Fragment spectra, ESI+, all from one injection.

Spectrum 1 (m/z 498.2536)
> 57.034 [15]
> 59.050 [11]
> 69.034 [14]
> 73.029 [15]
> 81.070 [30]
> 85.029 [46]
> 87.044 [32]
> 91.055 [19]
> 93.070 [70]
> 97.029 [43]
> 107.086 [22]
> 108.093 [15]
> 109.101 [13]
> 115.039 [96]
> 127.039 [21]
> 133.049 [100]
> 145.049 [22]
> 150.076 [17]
Ion C21H40NO12+, likely [M+NH4]+ of C21H36O12; structure open. Retention 4.6 min.
Peak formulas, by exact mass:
- m/z 57.034 C3H5O+
- m/z 59.050 C3H7O+
- m/z 69.034 C4H5O+
- m/z 73.029 C3H5O2+
- m/z 81.070 C6H9+
- m/z 85.029 C4H5O2+
- m/z 87.044 C4H7O2+
- m/z 91.055 C7H7+
- m/z 93.070 C7H9+
- m/z 97.029 C5H5O2+
- m/z 107.086 C8H11+
- m/z 109.101 C8H13+
- m/z 115.039 C5H7O3+
- m/z 127.039 C6H7O3+
- m/z 133.049 C5H9O4+
- m/z 145.049 C6H9O4+
- m/z 150.076 C5H12NO4+

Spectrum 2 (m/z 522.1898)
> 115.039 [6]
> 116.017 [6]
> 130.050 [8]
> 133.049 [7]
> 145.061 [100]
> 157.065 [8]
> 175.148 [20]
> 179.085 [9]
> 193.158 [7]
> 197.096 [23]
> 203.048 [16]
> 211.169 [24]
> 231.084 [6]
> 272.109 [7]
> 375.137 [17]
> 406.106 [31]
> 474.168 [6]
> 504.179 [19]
Ion C24H32N3O8S+, likely [M+H]+ of C24H31N3O8S; structure open. Class: Carboxylic acids and derivatives. Retention 4.7 min.
Peak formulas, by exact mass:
- m/z 115.039 C5H7O3+
- m/z 116.017 C4H6NOS+
- m/z 130.050 C5H8NO3+
- m/z 133.049 C5H9O4+
- m/z 145.061 C5H9N2O3+
- m/z 157.065 C11H9O+
- m/z 175.148 C13H19+
- m/z 193.158 C13H21O+
- m/z 211.169 C13H23O2+
- m/z 231.084 C14H15OS+
- m/z 272.109 C7H18N3O8+
- m/z 375.137 C19H23N2O4S+
- m/z 406.106 C18H20N3O6S+
- m/z 474.168 C23H28N3O6S+ (CH4O2 lost)
- m/z 504.179 C24H30N3O7S+ (H2O lost)

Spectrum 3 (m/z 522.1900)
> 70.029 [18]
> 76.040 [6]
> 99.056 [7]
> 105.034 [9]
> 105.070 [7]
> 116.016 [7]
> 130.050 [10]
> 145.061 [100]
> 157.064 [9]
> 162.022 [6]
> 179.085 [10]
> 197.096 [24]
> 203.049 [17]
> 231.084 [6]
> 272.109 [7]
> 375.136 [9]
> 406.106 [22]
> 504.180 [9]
Ion C24H32N3O8S+, likely [M+H]+ of C24H31N3O8S; structure open. Class: Carboxylic acids and derivatives. Retention 4.7 min.
Peak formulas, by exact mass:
- m/z 70.029 C3H4NO+
- m/z 76.040 C2H6NO2+
- m/z 99.056 C4H7N2O+
- m/z 105.034 C7H5O+
- m/z 105.070 C8H9+
- m/z 116.016 C4H6NOS+
- m/z 130.050 C5H8NO3+
- m/z 145.061 C5H9N2O3+
- m/z 157.064 C11H9O+
- m/z 162.022 C5H8NO3S+
- m/z 231.084 C14H15OS+
- m/z 375.136 C19H23N2O4S+
- m/z 406.106 C18H20N3O6S+
- m/z 504.180 C24H30N3O7S+ (H2O lost)

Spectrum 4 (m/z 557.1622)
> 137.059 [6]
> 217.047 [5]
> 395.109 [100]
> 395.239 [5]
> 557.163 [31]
Ion C26H30NaO12+, likely [M+Na]+ of C26H30O12; structure open. Retention 4.7 min.
Peak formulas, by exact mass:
- m/z 137.059 C8H9O2+
- m/z 217.047 C10H10NaO4+
- m/z 395.109 C20H20NaO7+
- m/z 557.163 C26H30NaO12+ (precursor)

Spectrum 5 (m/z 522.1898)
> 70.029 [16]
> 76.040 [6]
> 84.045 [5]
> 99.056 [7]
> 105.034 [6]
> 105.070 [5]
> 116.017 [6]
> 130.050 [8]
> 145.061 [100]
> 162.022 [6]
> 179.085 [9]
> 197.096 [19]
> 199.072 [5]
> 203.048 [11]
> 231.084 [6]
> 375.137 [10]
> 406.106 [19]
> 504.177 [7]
Ion C24H32N3O8S+, likely [M+H]+ of C24H31N3O8S; structure open. Class: Carboxylic acids and derivatives. Retention 4.7 min.
Peak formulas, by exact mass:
- m/z 70.029 C3H4NO+
- m/z 76.040 C2H6NO2+
- m/z 84.045 C4H6NO+
- m/z 99.056 C4H7N2O+
- m/z 105.034 C7H5O+
- m/z 105.070 C8H9+
- m/z 116.017 C4H6NOS+
- m/z 130.050 C5H8NO3+
- m/z 145.061 C5H9N2O3+
- m/z 162.022 C5H8NO3S+
- m/z 199.072 C8H11N2O4+
- m/z 231.084 C14H15OS+
- m/z 375.137 C19H23N2O4S+
- m/z 406.106 C18H20N3O6S+

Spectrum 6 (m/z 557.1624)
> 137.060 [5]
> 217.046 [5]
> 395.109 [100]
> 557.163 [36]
Ion C26H30NaO12+, likely [M+Na]+ of C26H30O12; structure open. Retention 4.7 min.
Peak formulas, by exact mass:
- m/z 137.060 C8H9O2+
- m/z 217.046 C10H10NaO4+
- m/z 395.109 C20H20NaO7+
- m/z 557.163 C26H30NaO12+ (precursor)

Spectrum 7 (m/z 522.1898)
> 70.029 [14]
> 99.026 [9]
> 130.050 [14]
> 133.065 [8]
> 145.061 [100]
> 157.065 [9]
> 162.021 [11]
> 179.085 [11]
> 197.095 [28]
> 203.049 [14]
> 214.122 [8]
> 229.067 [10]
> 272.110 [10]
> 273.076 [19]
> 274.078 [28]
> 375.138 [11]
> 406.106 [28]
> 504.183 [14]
Ion C24H32N3O8S+, likely [M+H]+ of C24H31N3O8S; structure open. Class: Carboxylic acids and derivatives. Retention 4.8 min.
Peak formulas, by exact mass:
- m/z 70.029 C3H4NO+
- m/z 99.026 C5H7S+
- m/z 130.050 C5H8NO3+
- m/z 133.065 C9H9O+
- m/z 145.061 C5H9N2O3+
- m/z 157.065 C11H9O+
- m/z 214.122 C14H16NO+
- m/z 229.067 C5H13N2O8+
- m/z 375.138 C19H23N2O4S+
- m/z 406.106 C18H20N3O6S+

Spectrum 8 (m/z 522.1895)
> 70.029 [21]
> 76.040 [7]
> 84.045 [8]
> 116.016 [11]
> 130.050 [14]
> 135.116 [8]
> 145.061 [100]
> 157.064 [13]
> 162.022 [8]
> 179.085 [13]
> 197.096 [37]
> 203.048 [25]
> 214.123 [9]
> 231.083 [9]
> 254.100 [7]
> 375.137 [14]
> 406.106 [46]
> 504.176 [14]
Ion C24H32N3O8S+, likely [M+H]+ of C24H31N3O8S; structure open. Retention 4.8 min.
Peak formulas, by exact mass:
- m/z 70.029 C3H4NO+
- m/z 76.040 C2H6NO2+
- m/z 84.045 C4H6NO+
- m/z 116.016 C4H6NOS+
- m/z 130.050 C5H8NO3+
- m/z 135.116 C10H15+
- m/z 145.061 C5H9N2O3+
- m/z 157.064 C11H9O+
- m/z 162.022 C5H8NO3S+
- m/z 214.123 C14H16NO+
- m/z 254.100 C16H16NS+
- m/z 375.137 C19H23N2O4S+
- m/z 406.106 C18H20N3O6S+

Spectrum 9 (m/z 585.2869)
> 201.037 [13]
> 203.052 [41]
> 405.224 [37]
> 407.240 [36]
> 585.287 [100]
Ion C27H46NaO12+, likely [M+Na]+ of C27H46O12; structure open. Class: Prenol lipids. Retention 4.8 min.
Peak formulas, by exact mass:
- m/z 201.037 C6H10NaO6+
- m/z 203.052 C6H12NaO6+
- m/z 405.224 C21H34NaO6+
- m/z 407.240 C21H36NaO6+
- m/z 585.287 C27H46NaO12+ (precursor)

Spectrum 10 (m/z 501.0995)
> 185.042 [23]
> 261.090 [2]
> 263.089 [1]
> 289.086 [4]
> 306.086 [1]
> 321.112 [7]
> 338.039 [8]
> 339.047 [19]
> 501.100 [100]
Isorhamnetin-3-O-glucoside, COc1cc(-c2oc3cc(O)cc(O)c3c(=O)c2OC2OC(CO)C(O)C(O)C2O)ccc1O or a close isomer (C22H22O12, [M+Na]+). Class: Flavonoids. Retention 4.8 min.
Structure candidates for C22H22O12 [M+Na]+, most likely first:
- Isorhamnetin-3-O-glucoside, COc1cc(-c2oc3cc(O)cc(O)c3c(=O)c2OC2OC(CO)C(O)C(O)C2O)ccc1O, p=0.48
- Rhamnetin 3-galactoside, COc1cc(O)c2c(=O)c(OC3OC(CO)C(O)C(O)C3O)c(-c3ccc(O)c(O)c3)oc2c1, p=0.38
- something else, p=0.14
Peak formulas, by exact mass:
- m/z 185.042 C6H10NaO5+
- m/z 289.086 C19H13O3+
- m/z 321.112 C20H17O4+
- m/z 338.039 C16H11NaO7+•
- m/z 339.047 C16H12NaO7+
- m/z 501.100 C22H22NaO12+ (precursor)

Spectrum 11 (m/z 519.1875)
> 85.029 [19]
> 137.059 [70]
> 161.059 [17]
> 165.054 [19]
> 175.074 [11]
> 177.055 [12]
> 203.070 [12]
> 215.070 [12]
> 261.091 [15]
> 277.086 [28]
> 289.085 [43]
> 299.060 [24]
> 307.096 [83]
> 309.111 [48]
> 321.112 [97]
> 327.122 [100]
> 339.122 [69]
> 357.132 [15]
Ion formula C26H31O11+; adduct and structure open. Retention 4.8 min.
Peak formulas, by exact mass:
- m/z 85.029 C4H5O2+
- m/z 137.059 C8H9O2+
- m/z 161.059 C10H9O2+
- m/z 165.054 C9H9O3+
- m/z 175.074 C11H11O2+
- m/z 177.055 C10H9O3+
- m/z 203.070 C12H11O3+
- m/z 215.070 C13H11O3+
- m/z 261.091 C18H13O2+
- m/z 277.086 C18H13O3+
- m/z 299.060 C9H15O11+
- m/z 307.096 C19H15O4+
- m/z 309.111 C19H17O4+
- m/z 321.112 C20H17O4+
- m/z 327.122 C19H19O5+
- m/z 339.122 C20H19O5+
- m/z 357.132 C20H21O6+

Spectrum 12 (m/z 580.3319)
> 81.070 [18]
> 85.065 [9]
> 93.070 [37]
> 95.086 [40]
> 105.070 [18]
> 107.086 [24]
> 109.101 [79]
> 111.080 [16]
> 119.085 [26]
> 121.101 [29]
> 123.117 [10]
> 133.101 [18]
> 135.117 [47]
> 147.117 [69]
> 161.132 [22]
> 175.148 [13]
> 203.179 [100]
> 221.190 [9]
Ion C27H50NO12+, likely [M+NH4]+ of C27H46O12; structure open. Class: Prenol lipids. Retention 4.8 min.
Peak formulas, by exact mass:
- m/z 81.070 C6H9+
- m/z 85.065 C5H9O+
- m/z 93.070 C7H9+
- m/z 95.086 C7H11+
- m/z 105.070 C8H9+
- m/z 107.086 C8H11+
- m/z 109.101 C8H13+
- m/z 111.080 C7H11O+
- m/z 119.085 C9H11+
- m/z 121.101 C9H13+
- m/z 123.117 C9H15+
- m/z 133.101 C10H13+
- m/z 135.117 C10H15+
- m/z 147.117 C11H15+
- m/z 161.132 C12H17+
- m/z 175.148 C13H19+
- m/z 203.179 C15H23+
- m/z 221.190 C15H25O+

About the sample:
Sample origin: Silphium terebinthinaceum
Mass spectrometer: Orbitrap Fusion
Sample metadata: setting: botanical garden, adult live plants; material: flower
Title: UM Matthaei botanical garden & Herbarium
